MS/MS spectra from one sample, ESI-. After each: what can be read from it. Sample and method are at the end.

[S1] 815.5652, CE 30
407.2787:1000 C24H39O5-,408.2826:31
Result: Ion formula C48H79O10-; adduct and structure open. Class: Steroids and steroid derivatives. tR 5.0 min.

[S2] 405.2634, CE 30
343.2643:8 C23H35O2- loss of CH2O3,361.2734:24 C23H37O3- loss of CO2,379.2844:6,405.2629:1000 C24H37O5- (precursor)
Result: Ion C24H37O5-, likely [M-H]- of C24H38O5; structure open. Class: Steroids and steroid derivatives. tR 5.0 min.
Chance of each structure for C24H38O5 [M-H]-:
- 0.14 3-Dehydrocholic acid, CC(CCC(=O)O)C1CCC2C3C(O)CC4CC(=O)CCC4(C)C3CC(O)C12C
- 0.86 not listed

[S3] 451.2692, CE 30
405.2633:1000 C24H37O5- loss of CH2O2,406.2672:42,423.2734:41 C24H39O6- loss of CO
Result: Ion formula C25H39O7-; adduct and structure open. Class: Steroids and steroid derivatives. tR 5.0 min.

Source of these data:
Source: Mus musculus
MS platform: Thermo Orbitrap Exploris 120
Preparation in this study: Ileal contents extracted with 80% methanol-water by vortex and ultrasonication at low temperature; ACQUITY UPLC HSS T3 column; Thermo Orbitrap Exploris 120, DDA, positive and negative HESI modes; QC injected periodically.
Extract: 80% methanol-water
Strain: C57BL/6J
Dose: 12 mg/kg
Time: 8 weeks
Material: ileal contents
Treatment: sodium fluoride (gavage)
Title: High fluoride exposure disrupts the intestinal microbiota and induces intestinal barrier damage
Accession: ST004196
